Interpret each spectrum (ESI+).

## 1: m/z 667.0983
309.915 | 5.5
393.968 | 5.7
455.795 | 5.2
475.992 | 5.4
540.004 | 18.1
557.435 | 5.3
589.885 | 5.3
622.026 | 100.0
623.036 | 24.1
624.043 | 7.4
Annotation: No annotation. RT = 1.7 min

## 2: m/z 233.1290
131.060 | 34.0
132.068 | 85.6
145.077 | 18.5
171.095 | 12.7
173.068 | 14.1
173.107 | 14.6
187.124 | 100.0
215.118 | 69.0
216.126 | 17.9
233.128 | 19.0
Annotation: C13H17N2O2+; most likely C13H16N2O2 as [M+H]+. No structure assigned. Likely class: Benzimidazoles. RT = 2.8 min.
Chance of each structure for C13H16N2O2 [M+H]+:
- 29% Pirmagrel, O=C(O)CCCCCc1cccc2cncn12
- 6% 4-(1H-benzimidazol-2-yl)-3,3-dimethylbutanoic acid, CC(C)(CC(=O)O)Cc1nc2ccccc2[nH]1
- 6% 6-(1H-benzimidazol-2-yl)hexanoic acid, O=C(O)CCCCCc1nc2ccccc2[nH]1
- 59% something else
Fragment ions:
- 233.128 = C13H17N2O2+ (precursor)
- 215.118 = C13H15N2O+ (H2O lost)
- 187.124 = C12H15N2+ (CH2O2 lost)
- 173.107 = C11H13N2+ (C2H4O2 lost)
- 145.077 = C9H9N2+ (C4H8O2 lost)
- 131.060 = C8H7N2+

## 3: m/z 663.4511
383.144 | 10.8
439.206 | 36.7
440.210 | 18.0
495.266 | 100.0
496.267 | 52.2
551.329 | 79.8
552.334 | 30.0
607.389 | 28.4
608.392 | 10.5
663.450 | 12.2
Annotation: Ion formula C42H64O4P+; adduct and structure open. Likely class: Organic phosphoric acids and derivatives. RT = 8.5 min.
Fragment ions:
- 663.450 = C42H64O4P+ (precursor)
- 607.389 = C38H56O4P+ (C4H8 lost)
- 551.329 = C34H48O4P+
- 495.266 = C30H40O4P+
- 439.206 = C26H32O4P+
- 383.144 = C22H24O4P+

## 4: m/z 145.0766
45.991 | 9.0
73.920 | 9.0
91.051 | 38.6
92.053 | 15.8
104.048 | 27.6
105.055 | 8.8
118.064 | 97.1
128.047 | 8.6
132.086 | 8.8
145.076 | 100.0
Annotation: C9H9N2+; most likely C9H8N2 as [M+H]+. No structure assigned. RT = 1.4 min.
Chance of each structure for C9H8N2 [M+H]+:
- 29% Benzodiazepine, C1=Cc2ccccc2NN=C1
- 14% 2-methylquinoxaline, Cc1cnc2ccccc2n1
- 8% 5-aminoisoquinoline, Nc1cccc2cnccc12
- 7% 3-Aminoquinoline, Nc1cnc2ccccc2c1
- 42% something else
Fragment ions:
- 145.076 = C9H9N2+ (precursor)
- 118.064 = C8H8N+ (HCN lost)
- 104.048 = C7H6N+ (C2H3N lost)

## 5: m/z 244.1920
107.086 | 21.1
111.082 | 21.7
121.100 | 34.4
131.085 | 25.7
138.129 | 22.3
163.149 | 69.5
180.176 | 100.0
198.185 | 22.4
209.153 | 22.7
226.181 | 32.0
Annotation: C13H26NO3+; most likely C13H25NO3 as [M+H]+. No structure assigned. RT = 5.1 min.
Chance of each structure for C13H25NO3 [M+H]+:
- 18% 13-amino-13-oxotridecanoic acid, NC(=O)CCCCCCCCCCCC(=O)O (in silico)
- 3% 12-(methylamino)-12-oxododecanoic acid, CNC(=O)CCCCCCCCCCC(=O)O
- 79% something else
Fragment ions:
- 226.181 = C13H24NO2+ (H2O lost)
- 209.153 = C13H21O2+ (H2O + NH3 lost)
- 198.185 = C12H24NO+ (CH2O2 lost)
- 180.176 = C12H22N+ (CH2O2 + H2O lost)
- 163.149 = C12H19+ (CH7NO3 lost)
- 138.129 = C9H16N+
- 131.085 = C10H11+
- 121.100 = C9H13+
- 111.082 = C7H11O+
- 107.086 = C8H11+

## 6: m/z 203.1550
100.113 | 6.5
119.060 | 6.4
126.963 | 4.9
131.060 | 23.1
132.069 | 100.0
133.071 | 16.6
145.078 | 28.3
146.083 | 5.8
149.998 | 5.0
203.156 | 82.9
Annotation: C13H19N2+; most likely C13H18N2 as [M+H]+. No structure assigned. RT = 3.9 min.
Chance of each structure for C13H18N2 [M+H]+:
- 46% 2-hexyl-1H-benzimidazole, CCCCCCc1nc2ccccc2[nH]1
- 54% something else
Fragment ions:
- 145.078 = C9H9N2+ (C4H10 lost)
- 131.060 = C8H7N2+ (C5H12 lost)
- 119.060 = C7H7N2+ (C6H12 lost)
- 100.113 = C6H14N+

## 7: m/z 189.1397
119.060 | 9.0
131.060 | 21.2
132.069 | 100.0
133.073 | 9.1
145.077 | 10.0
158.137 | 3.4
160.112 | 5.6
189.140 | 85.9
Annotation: C12H17N2+; most likely C12H16N2 as [M+H]+. No structure assigned. RT = 3.4 min.
Chance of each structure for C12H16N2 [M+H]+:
- 30% 2-pentyl-1H-benzimidazole, CCCCCc1nc2ccccc2[nH]1
- 6% 2-(3-methylbutyl)-1H-benzimidazole, CC(C)CCc1nc2ccccc2[nH]1
- 64% something else
Fragment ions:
- 189.140 = C12H17N2+ (precursor)
- 160.112 = C11H14N+ (CH3N lost)
- 145.077 = C9H9N2+ (C3H8 lost)
- 131.060 = C8H7N2+ (C4H10 lost)
- 119.060 = C7H7N2+ (C5H10 lost)

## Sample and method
MS platform: impact
Material: sea surface water
Method: injection 20 uL
Extract: carbon solid-phase filter
Dataset: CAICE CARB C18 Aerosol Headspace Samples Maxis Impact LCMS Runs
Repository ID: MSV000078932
